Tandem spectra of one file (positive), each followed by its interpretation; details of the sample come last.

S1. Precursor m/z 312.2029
70.0655 ... 10 <C4H8N+>
163.1229 ... 49 <C10H15N2+>
217.1335 ... 5 <C13H17N2O+ (CH9N3O2 lost)>
222.1704 ... 41 <C11H20N5+ (C3H6O3 lost)>
253.1539 ... 43 <C13H21N2O3+ (CH5N3 lost)>
260.1402 ... 19
278.1485 ... 7
295.1752 ... 7
312.2041 ... 100 <C14H26N5O3+ (precursor)>
Annotation: Ion C14H26N5O3+; neutral C14H25N5O3, RDBE 5; structure open. It comes off at 0.6 min.

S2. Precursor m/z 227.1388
70.0654 ... 18 <C4H8N+>
71.0493 ... 4 <C4H7O+>
84.0445 ... 4 <C4H6NO+>
84.0809 ... 12 <C5H10N+>
85.0647 ... 4 <C5H9O+>
95.0492 ... 4 <C6H7O+>
96.0446 ... 4 <C5H6NO+>
97.0649 ... 2 <C6H9O+>
97.0760 ... 2 <C5H9N2+>
107.0492 ... 2 <C7H7O+>
109.0647 ... 5 <C7H9O+>
110.0598 ... 2 <C6H8NO+>
112.0870 ... 5
116.0704 ... 6 <C5H10NO2+>
121.0647 ... 5 <C8H9O+>
124.0756 ... 5 <C7H10NO+>
137.0602 ... 2 <C8H9O2+ (C3H10N2O lost)>
138.0551 ... 2 <C7H8NO2+ (C4H11NO lost)>
139.0752 ... 4 <C8H11O2+ (C3H8N2O lost)>
149.0601 ... 6 <C9H9O2+ (C2H10N2O lost)>
149.1069 ... 9 <C9H13N2+ (C2H6O3 lost)>
151.0748 ... 5 <C9H11O2+ (C2H8N2O lost)>
167.0703 ... 40 <C9H11O3+ (C2H8N2 lost)>
167.1180 ... 7 <C9H15N2O+ (C2H4O2 lost)>
168.1023 ... 4 <C9H14NO2+ (C2H5NO lost)>
170.1179 ... 4 <C9H16NO2+ (C2H3NO lost)>
177.0544 ... 11
181.1333 ... 14 <C10H17N2O+ (CH2O2 lost)>
184.0606 ... 4
191.1181 ... 18 <C11H15N2O+ (2 H2O lost)>
208.0974 ... 3
208.1332 ... 10
209.0806 ... 6
209.1281 ... 31 <C11H17N2O2+ (H2O lost)>
210.1283 ... 3
227.1392 ... 100 <C11H19N2O3+ (precursor)>
Annotation: Likely formula C11H18N2O3 ([M+H]+, ion C11H19N2O3+). It comes off at 0.5 min.

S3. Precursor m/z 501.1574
59.0854 ... 1
75.8852 ... 1
206.0546 ... 8 <C9H11NaO4+•>
207.0628 ... 3 <C9H12NaO4+>
229.0688 ... 2 <C8H14NaO6+>
266.0730 ... 1
296.2884 ... 1
317.0837 ... 26 <C11H18NaO9+>
330.1156 ... 1
501.1577 ... 100 <C20H30NaO13+ (precursor)>
Annotation: Likely formula C20H30O13 ([M+Na]+, ion C20H30NaO13+). Class: Organooxygen compounds. It comes off at 0.6 min.

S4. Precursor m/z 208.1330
70.9578 ... 2
79.0547 ... 2
83.0490 ... 2
87.0441 ... 37 <C4H7O2+>
91.0538 ... 3 <C7H7+>
104.0336 ... 2
105.0697 ... 3
107.0855 ... 2
112.8486 ... 2
119.0854 ... 2
121.0647 ... 7 <C8H9O+ (C4H9NO lost)>
122.0964 ... 76 <C8H12N+ (C4H6O2 lost)>
123.0438 ... 4 <C7H7O2+ (C5H11N lost)>
143.0486 ... 2
145.0641 ... 2
149.0595 ... 7 <C9H9O2+ (C3H9N lost)>
161.0598 ... 23
161.0955 ... 4 <C11H13O+ (CH5NO lost)>
162.0538 ... 29
162.0909 ... 7 <C10H12NO+ (C2H6O lost)>
163.0589 ... 2
163.0747 ... 2
177.0545 ... 4
179.0701 ... 3
189.0548 ... 2
189.0897 ... 2
191.1185 ... 3
208.1330 ... 100 <C12H18NO2+ (precursor)>
Annotation: Ion formula C12H18NO2+; adduct and structure open. It comes off at 0.7 min.
Chance of each structure for C12H18NO2 [M]+: 4-(2,4,6-trimethylpyridin-1-ium-1-yl)butanoic acid, Cc1cc(C)[n+](CCCC(=O)O)c(C)c1, p=0.24; not listed, p=0.76

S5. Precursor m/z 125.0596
53.0390 ... 8 <C4H5+ (C3H4O2 lost)>
55.0183 ... 23 <C3H3O+ (C4H6O lost)>
55.0547 ... 15 <C4H7+ (C3H2O2 lost)>
56.9653 ... 17
57.9352 ... 3
65.0390 ... 3
67.0546 ... 12 <C5H7+ (C2H2O2 lost)>
68.9974 ... 29 <C3HO2+ (C4H8 lost)>
69.0338 ... 54 <C4H5O+ (C3H4O lost)>
69.0702 ... 20 <C5H9+ (C2O2 lost)>
71.9521 ... 4
79.0544 ... 94 <C6H7+ (CH2O2 lost)>
80.0498 ... 3
81.0336 ... 8 <C5H5O+ (C2H4O lost)>
81.0700 ... 32 <C6H9+ (CO2 lost)>
82.0528 ... 12
82.0654 ... 3
83.0492 ... 33 <C5H7O+ (C2H2O lost)>
83.0604 ... 7
84.0445 ... 9
84.9598 ... 41
95.0491 ... 8 <C6H7O+ (CH2O lost)>
96.0445 ... 3
96.0521 ... 3
96.0808 ... 11
97.0078 ... 4
97.0283 ... 35 <C5H5O2+ (C2H4 lost)>
97.0648 ... 100 <C6H9O+ (CO lost)>
98.0601 ... 18
102.9482 ... 11
102.9702 ... 10
107.0491 ... 14 <C7H7O+ (H2O lost)>
107.0855 ... 25
116.9718 ... 4
120.9806 ... 7
125.0598 ... 99 <C7H9O2+ (precursor)>
Annotation: Likely formula C7H8O2 ([M+H]+, ion C7H9O2+). It comes off at 0.5 min.
Chance of each structure for C7H8O2 [M+H]+: Methylhydroquinone, Cc1cc(O)ccc1O, p=0.05; Gastrodigenin, OCc1ccc(O)cc1, p=0.04; 3-hydroxybenzyl alcohol, OCc1cccc(O)c1, p=0.04; not listed, p=0.87

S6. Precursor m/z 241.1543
58.0655 ... 2 <C3H8N+>
67.0544 ... 1 <C5H7+>
70.0654 ... 3 <C4H8N+>
71.0494 ... 1 <C4H7O+>
84.0809 ... 4 <C5H10N+>
85.0281 ... 1 <C4H5O2+>
85.0649 ... 5 <C5H9O+>
86.0601 ... 1 <C4H8NO+>
87.0439 ... 2 <C4H7O2+>
95.0605 ... 1 <C5H7N2+>
109.0759 ... 4 <C6H9N2+>
110.0600 ... 10 <C6H8NO+>
111.0632 ... 1
111.0914 ... 2 <C6H11N2+>
124.0867 ... 2
126.0545 ... 1 <C6H8NO2+>
126.1031 ... 1
128.1065 ... 2 <C7H14NO+>
150.0548 ... 2
152.0707 ... 1 <C8H10NO2+ (C4H11NO lost)>
154.0863 ... 1 <C8H12NO2+ (C4H9NO lost)>
164.0703 ... 2 <C9H10NO2+ (C3H11NO lost)>
170.0917 ... 3
181.0968 ... 2 <C9H13N2O2+ (C3H8O lost)>
182.0807 ... 1 <C9H12NO3+ (C3H9N lost)>
194.0810 ... 3
194.1164 ... 4
195.1491 ... 4 <C11H19N2O+ (CH2O2 lost)>
196.0945 ... 5
196.1116 ... 1
205.1337 ... 6 <C12H17N2O+ (2 H2O lost)>
212.1035 ... 1
223.1089 ... 3
223.1442 ... 8 <C12H19N2O2+ (H2O lost)>
224.0900 ... 1
241.1544 ... 100 <C12H21N2O3+ (precursor)>
Annotation: Ion formula C12H21N2O3+; adduct and structure open. It comes off at 0.4 min.

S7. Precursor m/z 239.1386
70.0654 ... 2 <C4H8N+>
81.0450 ... 1 <C4H5N2+>
84.0807 ... 2 <C5H10N+>
85.0647 ... 3 <C5H9O+>
87.0441 ... 4 <C4H7O2+>
91.0539 ... 1 <C7H7+>
108.0805 ... 1 <C7H10N+>
109.0396 ... 2 <C5H5N2O+>
109.0761 ... 2 <C6H9N2+>
110.0598 ... 2 <C6H8NO+>
110.0710 ... 2
111.0552 ... 7 <C5H7N2O+>
114.0916 ... 2 <C6H12NO+>
121.0759 ... 2 <C7H9N2+>
137.0585 ... 1
150.0542 ... 2 <C8H8NO2+ (C4H11NO lost)>
151.0395 ... 1 <C8H7O3+ (C4H12N2 lost)>
151.1838 ... 1
156.0770 ... 3
168.0640 ... 2
176.1063 ... 2 <C11H14NO+ (CH5NO2 lost)>
179.0820 ... 2 <C9H11N2O2+ (C3H8O lost)>
179.1171 ... 3 <C10H15N2O+ (C2H4O2 lost)>
192.1377 ... 1
193.0980 ... 1 <C10H13N2O2+ (C2H6O lost)>
193.1338 ... 2 <C11H17N2O+ (CH2O2 lost)>
194.0807 ... 1 <C10H12NO3+ (C2H7N lost)>
194.1172 ... 6 <C11H16NO2+ (CH3NO lost)>
203.1183 ... 7 <C12H15N2O+ (2 H2O lost)>
220.0954 ... 2
220.1337 ... 1
221.0802 ... 1
221.1285 ... 24 <C12H17N2O2+ (H2O lost)>
222.0753 ... 2
222.1123 ... 2 <C12H16NO3+ (NH3 lost)>
239.1390 ... 100 <C12H19N2O3+ (precursor)>
Annotation: Likely formula C12H18N2O3 ([M+H]+, ion C12H19N2O3+). It comes off at 0.5 min.

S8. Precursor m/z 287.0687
62.9767 ... 3
70.0653 ... 4
84.0806 ... 4
126.0548 ... 14 <C6H8NO2+>
138.0367 ... 8 <C7H8NS+>
184.0426 ... 100 <C8H10NO2S+>
221.0750 ... 3
259.0744 ... 7 <C10H15N2O4S+ (CO lost)>
269.0584 ... 7 <C11H13N2O4S+ (H2O lost)>
287.0698 ... 37 <C11H15N2O5S+ (precursor)>
Annotation: Ion formula C11H15N2O5S+; adduct and structure open. It comes off at 0.7 min.

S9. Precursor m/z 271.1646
69.0337 ... 1
70.0654 ... 5 <C4H8N+>
84.0807 ... 4 <C5H10N+>
85.0283 ... 1
85.0649 ... 1 <C5H9O+>
97.0282 ... 1 <C5H5O2+>
110.0598 ... 1 <C6H8NO+>
112.0867 ... 1
114.0547 ... 1 <C5H8NO2+>
122.0600 ... 1 <C7H8NO+>
124.0755 ... 1 <C7H10NO+>
126.0548 ... 1 <C6H8NO2+>
127.0389 ... 3 <C6H7O3+>
128.0704 ... 1 <C6H10NO2+>
136.0615 ... 3
140.0700 ... 1 <C7H10NO2+>
141.0651 ... 1
141.1021 ... 2 <C7H13N2O+>
154.0845 ... 1
158.0924 ... 3
165.0540 ... 1
169.0968 ... 6 <C8H13N2O2+>
175.0862 ... 1 <C10H11N2O+ (C3H12O3 lost)>
182.0803 ... 1
193.0964 ... 1 <C10H13N2O2+ (C3H10O2 lost)>
207.1123 ... 1
207.1482 ... 3 <C12H19N2O+ (CH2O2 + H2O lost)>
224.1270 ... 1
225.1599 ... 24 <C12H21N2O2+ (CH2O2 lost)>
235.1081 ... 1
235.1439 ... 1 <C13H19N2O2+ (2 H2O lost)>
252.1229 ... 2
253.1185 ... 5
253.1541 ... 9 <C13H21N2O3+ (H2O lost)>
254.1387 ... 1 <C13H20NO4+ (NH3 lost)>
271.1647 ... 100 <C13H23N2O4+ (precursor)>
Annotation: Likely formula C13H22N2O4 ([M+H]+, ion C13H23N2O4+). It comes off at 0.4 min.

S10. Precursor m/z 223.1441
70.0653 ... 3 <C4H8N+>
72.0811 ... 6 <C4H10N+>
81.0449 ... 3 <C4H5N2+>
84.0808 ... 3 <C5H10N+>
86.0601 ... 2
87.0440 ... 5 <C4H7O2+>
94.0652 ... 3 <C6H8N+>
107.0490 ... 5 <C7H7O+>
109.0279 ... 2
119.0490 ... 2
123.0909 ... 2
124.0390 ... 2
136.0757 ... 8 <C8H10NO+ (C4H9NO lost)>
139.9809 ... 1
146.0962 ... 2 <C10H12N+ (C2H7NO2 lost)>
147.0916 ... 2
149.0588 ... 2
151.1223 ... 2
152.0710 ... 2
153.0542 ... 2
163.0387 ... 6
163.0754 ... 2
163.1225 ... 6 <C10H15N2+ (C2H4O2 lost)>
164.0699 ... 2
176.0704 ... 5
177.0542 ... 6
178.0862 ... 3 <C10H12NO2+ (C2H7N lost)>
187.1229 ... 2
204.1027 ... 2
204.1377 ... 2
205.0487 ... 3
205.0988 ... 11
205.1336 ... 59 <C12H17N2O+ (H2O lost)>
206.1173 ... 14 <C12H16NO2+ (NH3 lost)>
206.1360 ... 2
223.1440 ... 100 <C12H19N2O2+ (precursor)>
Annotation: Ion formula C12H19N2O2+; adduct and structure open. It comes off at 0.4 min.

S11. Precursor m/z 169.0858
56.9652 ... 6
67.0546 ... 4 <C5H7+>
68.9975 ... 2
69.0339 ... 6 <C4H5O+>
71.0493 ... 9 <C4H7O+ (C5H6O2 lost)>
79.0544 ... 5 <C6H7+ (C3H6O3 lost)>
81.0699 ... 33 <C6H9+ (C3H4O3 lost)>
83.0493 ... 2
85.0285 ... 2
93.0699 ... 2
95.0491 ... 3
95.0855 ... 32 <C7H11+ (C2H2O3 lost)>
97.0647 ... 16 <C6H9O+ (C3H4O2 lost)>
99.0440 ... 48 <C5H7O2+ (C4H6O lost)>
99.0804 ... 34 <C6H11O+ (C3H2O2 lost)>
105.0698 ... 6 <C8H9+ (CH2O2 + H2O lost)>
109.0283 ... 4 <C6H5O2+ (C3H8O lost)>
109.0648 ... 71 <C7H9O+ (C2H4O2 lost)>
110.0601 ... 5
110.0678 ... 2
111.0440 ... 13 <C6H7O2+ (C3H6O lost)>
111.0802 ... 9 <C7H11O+ (C2H2O2 lost)>
123.0441 ... 29 <C7H7O2+ (C2H6O lost)>
123.0804 ... 67
124.0757 ... 8
124.0839 ... 2
127.0386 ... 2
127.0753 ... 15 <C7H11O2+ (C2H2O lost)>
128.9507 ... 7
133.0644 ... 4 <C9H9O+ (2 H2O lost)>
141.0548 ... 8 <C7H9O3+ (C2H4 lost)>
141.0909 ... 100 <C8H13O2+ (CO lost)>
142.0945 ... 4
151.0754 ... 36 <C9H11O2+ (H2O lost)>
152.0701 ... 2
169.0860 ... 48 <C9H13O3+ (precursor)>
Annotation: Ion formula C9H13O3+; adduct and structure open. It comes off at 0.8 min.

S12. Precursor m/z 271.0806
70.0654 ... 29
81.0338 ... 8 <C5H5O+>
84.0809 ... 12
95.0490 ... 13 <C6H7O+>
97.0649 ... 11 <C6H9O+>
99.0442 ... 7 <C5H7O2+>
101.0234 ... 24 <C4H5O3+>
109.0648 ... 10 <C7H9O+>
112.0870 ... 12
123.0441 ... 28 <C7H7O2+>
123.0800 ... 7
126.0550 ... 12
127.0389 ... 55 <C6H7O3+>
127.0594 ... 9
137.0594 ... 25 <C8H9O2+>
141.0545 ... 7 <C7H9O3+>
151.0388 ... 32 <C8H7O3+>
153.0548 ... 26 <C8H9O3+>
165.0549 ... 100 <C9H9O3+>
169.0491 ... 13 <C8H9O4+>
173.0128 ... 8
179.0701 ... 52 <C10H11O3+ (C2H4O4 lost)>
181.0490 ... 10 <C9H9O4+ (C3H6O3 lost)>
183.0644 ... 59 <C9H11O4+ (C3H4O3 lost)>
191.0227 ... 12
193.0496 ... 31 <C10H9O4+ (C2H6O3 lost)>
195.0642 ... 7
207.0654 ... 68 <C11H11O4+ (CH2O2 + H2O lost)>
211.0607 ... 7 <C10H11O5+ (C2H4O2 lost)>
212.1284 ... 8
225.0753 ... 50 <C11H13O5+ (CH2O2 lost)>
225.1601 ... 14
235.0601 ... 62 <C12H11O5+ (2 H2O lost)>
253.0697 ... 41 <C12H13O6+ (H2O lost)>
253.1550 ... 24
271.0803 ... 60 <C12H15O7+ (precursor)>
Annotation: Ion C12H15O7+; neutral C12H14O7, RDBE 6; structure open. It comes off at 0.5 min.

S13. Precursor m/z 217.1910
70.0654 ... 2
71.0494 ... 3 <C4H7O+>
72.0810 ... 19 <C4H10N+>
76.0760 ... 1
84.0809 ... 27 <C5H10N+>
86.0603 ... 1
88.0758 ... 1
99.0440 ... 2
100.0757 ... 9 <C5H10NO+>
104.1071 ... 1
112.0754 ... 2
112.1122 ... 2
116.0707 ... 1
126.0914 ... 6
128.1070 ... 20 <C7H14NO+ (C4H11NO lost)>
129.1022 ... 26 <C6H13N2O+ (C5H12O lost)>
130.0862 ... 4 <C6H12NO2+ (C5H13N lost)>
130.1226 ... 21 <C7H16NO+ (C4H9NO lost)>
142.1227 ... 63 <C8H16NO+ (C3H9NO lost)>
143.1266 ... 1
147.1128 ... 2
153.1021 ... 2
154.0865 ... 2
154.1224 ... 3 <C9H16NO+ (C2H9NO lost)>
158.0809 ... 1
158.1175 ... 5 <C8H16NO2+ (C3H9N lost)>
172.0964 ... 1
198.1229 ... 1
199.1450 ... 2
200.1279 ... 4
200.1644 ... 1
217.1911 ... 100 <C11H25N2O2+ (precursor)>
Annotation: Ion formula C11H25N2O2+; adduct and structure open. It comes off at 0.4 min.

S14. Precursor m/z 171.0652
55.0182 ... 2
55.0546 ... 3
56.9652 ... 19
64.8836 ... 2
69.0339 ... 2
69.0704 ... 2
71.0494 ... 11 <C4H7O+>
72.0447 ... 18
81.0700 ... 2
83.0491 ... 8 <C5H7O+ (C3H4O3 lost)>
83.0856 ... 2
84.0807 ... 2
89.0711 ... 24
90.9473 ... 2
97.0283 ... 2
98.0965 ... 2
100.0753 ... 3
101.0342 ... 3
107.9496 ... 2
110.0599 ... 9
110.0678 ... 2
111.0440 ... 100 <C6H7O2+ (C2H4O2 lost)>
111.0803 ... 10
112.0473 ... 5
112.1119 ... 2
124.0757 ... 18
125.0599 ... 4 <C7H9O2+ (CH2O2 lost)>
126.0917 ... 2
130.9663 ... 2
139.0391 ... 43 <C7H7O3+ (CH4O lost)>
142.0941 ... 3
148.9772 ... 4
152.0703 ... 4
153.0544 ... 4 <C8H9O3+ (H2O lost)>
153.0905 ... 3
171.0652 ... 26 <C8H11O4+ (precursor)>
Annotation: Likely formula C8H10O4 ([M+H]+, ion C8H11O4+). It comes off at 0.7 min.

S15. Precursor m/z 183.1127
70.0654 ... 2 <C4H8N+>
83.0605 ... 21 <C4H7N2+>
87.0439 ... 2 <C4H7O2+ (C5H8N2 lost)>
91.0542 ... 2 <C7H7+ (C2H8N2O2 lost)>
94.0650 ... 3 <C6H8N+ (C3H7NO2 lost)>
95.0491 ... 14 <C6H7O+ (C3H8N2O lost)>
95.0602 ... 2 <C5H7N2+ (C4H8O2 lost)>
97.0761 ... 3 <C5H9N2+ (C4H6O2 lost)>
98.0601 ... 4 <C5H8NO+ (C4H7NO lost)>
109.0648 ... 3 <C7H9O+ (C2H6N2O lost)>
109.0761 ... 6 <C6H9N2+ (C3H6O2 lost)>
116.0708 ... 4 <C5H10NO2+ (C4H5N lost)>
119.0487 ... 2 <C8H7O+ (CH8N2O lost)>
122.0598 ... 2 <C7H8NO+ (C2H7NO lost)>
123.0442 ... 8 <C7H7O2+ (C2H8N2 lost)>
123.0804 ... 4
123.0914 ... 2
124.0755 ... 2 <C7H10NO+ (C2H5NO lost)>
133.0282 ... 3
136.0756 ... 10 <C8H10NO+ (CH5NO lost)>
136.0866 ... 3
137.0595 ... 4 <C8H9O2+ (CH6N2 lost)>
137.0708 ... 5 <C7H9N2O+ (C2H6O lost)>
137.0961 ... 3
137.1072 ... 12 <C8H13N2+ (CH2O2 lost)>
138.0551 ... 3 <C7H8NO2+ (C2H7N lost)>
138.0912 ... 2 <C8H12NO+ (CH3NO lost)>
141.0546 ... 2
148.0389 ... 4
154.0974 ... 5
155.0558 ... 3
164.0705 ... 3
165.0544 ... 4
165.1022 ... 37 <C9H13N2O+ (H2O lost)>
166.0497 ... 13
183.1128 ... 100 <C9H15N2O2+ (precursor)>
Annotation: Likely formula C9H14N2O2 ([M+H]+, ion C9H15N2O2+). It comes off at 0.5 min.

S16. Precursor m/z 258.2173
70.0654 ... 3
72.0447 ... 3
72.0811 ... 4
84.0809 ... 2
100.0757 ... 100 <C5H10NO+>
101.0790 ... 2
114.0914 ... 11 <C6H12NO+>
128.1070 ... 63 <C7H14NO+>
129.1105 ... 2
142.1227 ... 14 <C8H16NO+>
159.1492 ... 3
171.1492 ... 2
194.0786 ... 2
240.1596 ... 2
240.2069 ... 2
241.1910 ... 6 <C13H25N2O2+ (NH3 lost)>
258.2174 ... 98 <C13H28N3O2+ (precursor)>
Annotation: Likely formula C13H27N3O2 ([M+H]+, ion C13H28N3O2+). It comes off at 0.5 min.
Chance of each structure for C13H27N3O2 [M+H]+: CCCC(=O)NCCCCNCCCNC(C)=O (in silico), p=0.12; CCCC(=O)NCCCNCCCCNC(C)=O (in silico), p=0.07; not listed, p=0.81

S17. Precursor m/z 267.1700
57.0705 ... 2 <C4H9+>
59.0321 ... 1
67.0545 ... 6 <C5H7+>
85.0648 ... 27 <C5H9O+>
115.0362 ... 2
136.0616 ... 9
137.1073 ... 41 <C8H13N2+>
138.0542 ... 2 <C7H8NO2+>
139.1230 ... 2
148.0758 ... 2
207.1125 ... 2
220.1077 ... 8
221.1641 ... 14 <C13H21N2O+ (CH2O2 lost)>
222.1121 ... 8 <C12H16NO3+ (C2H7N lost)>
267.1701 ... 100 <C14H23N2O3+ (precursor)>
Annotation: Ion formula C14H23N2O3+; adduct and structure open. It comes off at 0.6 min.

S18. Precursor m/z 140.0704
55.0183 ... 1 <C3H3O+ (C4H7NO lost)>
55.0546 ... 1 <C4H7+ (C3H3NO2 lost)>
56.9652 ... 1
67.0545 ... 2 <C5H7+ (C2H3NO2 lost)>
68.0497 ... 1 <C4H6N+ (C3H4O2 lost)>
69.0702 ... 1 <C5H9+ (C2HNO2 lost)>
70.0656 ... 1 <C4H8N+ (C3H2O2 lost)>
71.0494 ... 1 <C4H7O+ (C3H3NO lost)>
74.0966 ... 2
81.0336 ... 1 <C5H5O+ (C2H5NO lost)>
83.0492 ... 1 <C5H7O+ (C2H3NO lost)>
84.0808 ... 1 <C5H10N+ (C2O2 lost)>
93.0699 ... 1
94.0651 ... 2 <C6H8N+ (CH2O2 lost)>
95.0491 ... 4 <C6H7O+ (CH3NO lost)>
95.0603 ... 5
95.0854 ... 1
96.0443 ... 2 <C5H6NO+ (C2H4O lost)>
96.0682 ... 2
97.0284 ... 1 <C5H5O2+ (C2H5N lost)>
97.0649 ... 2 <C6H9O+ (HNCO lost)>
98.0599 ... 1 <C5H8NO+ (C2H2O lost)>
98.0963 ... 1
99.0187 ... 1
109.0283 ... 5 <C6H5O2+ (CH5N lost)>
111.0803 ... 1
112.0390 ... 1 <C5H6NO2+ (C2H4 lost)>
112.0756 ... 13 <C6H10NO+ (CO lost)>
116.9657 ... 1
121.0395 ... 1
122.0600 ... 5 <C7H8NO+ (H2O lost)>
123.0442 ... 1 <C7H7O2+ (NH3 lost)>
123.0551 ... 2
125.0231 ... 1
125.0470 ... 1
140.0704 ... 100 <C7H10NO2+ (precursor)>
Annotation: Ion formula C7H10NO2+; adduct and structure open. It comes off at 0.4 min.

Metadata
Sample origin: Homo sapiens
Mass spectrometer: Q Exactive
Preparation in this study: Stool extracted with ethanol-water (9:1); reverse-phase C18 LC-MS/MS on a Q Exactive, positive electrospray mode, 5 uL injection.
Study design: Human stool metabolomics from healthy adults sampled at baseline and during sleep restriction or sleep loss. Samples were collected at two visits, with repeated injections of each sample. Blanks, wash runs and a standard mix serve as controls.
Sample: treatment: sleep restriction/sleep loss; extract: ethanol-water (9:1); time: visit 2; method: C18 reverse phase, positive mode, Q Exactive; material: stool
Data set: ONR Primary - Stool
Keywords: metabolomics, GNPS, Humans, Sleep
